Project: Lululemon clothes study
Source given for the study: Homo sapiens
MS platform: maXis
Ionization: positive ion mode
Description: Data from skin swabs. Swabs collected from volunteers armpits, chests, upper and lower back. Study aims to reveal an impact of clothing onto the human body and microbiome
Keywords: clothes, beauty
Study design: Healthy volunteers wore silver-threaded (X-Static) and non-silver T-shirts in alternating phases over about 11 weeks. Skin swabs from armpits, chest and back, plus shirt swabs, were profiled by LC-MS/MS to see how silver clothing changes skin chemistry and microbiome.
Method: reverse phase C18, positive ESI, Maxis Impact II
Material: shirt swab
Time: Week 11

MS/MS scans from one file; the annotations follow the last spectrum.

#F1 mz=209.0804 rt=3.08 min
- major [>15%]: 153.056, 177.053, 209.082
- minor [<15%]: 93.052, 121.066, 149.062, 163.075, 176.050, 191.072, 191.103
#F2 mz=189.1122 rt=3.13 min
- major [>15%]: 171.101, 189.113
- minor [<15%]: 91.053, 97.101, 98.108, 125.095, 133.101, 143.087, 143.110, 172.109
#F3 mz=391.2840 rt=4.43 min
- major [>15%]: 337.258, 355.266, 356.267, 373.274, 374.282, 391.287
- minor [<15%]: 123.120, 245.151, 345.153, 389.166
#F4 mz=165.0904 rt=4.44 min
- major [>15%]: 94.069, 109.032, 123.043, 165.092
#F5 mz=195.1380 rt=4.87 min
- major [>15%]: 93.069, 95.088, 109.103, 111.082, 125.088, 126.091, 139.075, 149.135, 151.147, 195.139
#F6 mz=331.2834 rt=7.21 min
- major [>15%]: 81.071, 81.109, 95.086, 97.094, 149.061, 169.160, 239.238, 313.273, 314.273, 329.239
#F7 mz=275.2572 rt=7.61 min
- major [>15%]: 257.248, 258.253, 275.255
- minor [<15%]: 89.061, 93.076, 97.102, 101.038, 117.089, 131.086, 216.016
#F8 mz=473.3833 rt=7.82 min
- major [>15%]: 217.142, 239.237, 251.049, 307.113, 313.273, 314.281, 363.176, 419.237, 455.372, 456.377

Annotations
F1 (209.0804): The ion is C11H13O4+. Estimated probability 1.00.
Candidates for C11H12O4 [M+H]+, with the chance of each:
  Sinapaldehyde, COc1cc(C=CC=O)cc(OC)c1O: 0.18
  something else: 0.82
Peaks:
  209.082 = C11H13O4+ precursor
  191.072 = C11H11O3+
  177.053 = C10H9O3+
  163.075 = C10H11O2+
  153.056 = C8H9O3+
  121.066 = C8H9O+
F2 (189.1122): The ion is C9H17O4+. Estimated probability 1.00.
Peaks:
  189.113 = C9H17O4+ precursor
  171.101 = C9H15O3+
  125.095 = C8H13O+
  97.101 = C7H13+
  91.053 = C7H7+
F3 (391.2840): The ion is C24H39O4+. Estimated probability 0.99.
Peaks:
  391.287 = C24H39O4+ precursor
  373.274 = C24H37O3+
  355.266 = C24H35O2+
  245.151 = C16H21O2+
F4 (165.0904): Ion C10H13O2+, likely [M+H]+ of C10H12O2; structure open.
Candidates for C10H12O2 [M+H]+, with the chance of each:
  4-(cyclopropylmethyl)benzene-1,2-diol, Oc1ccc(CC2CC2)cc1O: 0.25
  Propyl benzoate, CCCOC(=O)c1ccccc1: 0.05
  Isopropyl benzoate, CC(C)OC(=O)c1ccccc1: 0.04
  something else: 0.66
Peaks:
  165.092 = C10H13O2+ precursor
  123.043 = C7H7O2+
F5 (195.1380): The ion is C12H19O2+.
Peaks:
  195.139 = C12H19O2+ precursor
  151.147 = C11H19+
  139.075 = C8H11O2+
  111.082 = C7H11O+
  109.103 = C8H13+
  93.069 = C7H9+
F6 (331.2834): The ion is C19H39O4+.
Peaks:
  313.273 = C19H37O3+
  239.238 = C16H31O+
  169.160 = C11H21O+
  95.086 = C7H11+
  81.071 = C6H9+
F7 (275.2572): Ion formula probably C16H35O3+. This ion alone may not settle the call. Estimated probability 0.81.
Peaks:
  275.255 = C16H35O3+ precursor
  257.248 = C16H33O2+
  117.089 = C6H13O2+
  97.102 = C7H13+
F8 (473.3833): Ion formula probably C27H53O6+.
Peaks:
  455.372 = C27H51O5+
  313.273 = C19H37O3+
  239.237 = C16H31O+
  217.142 = C11H21O4+
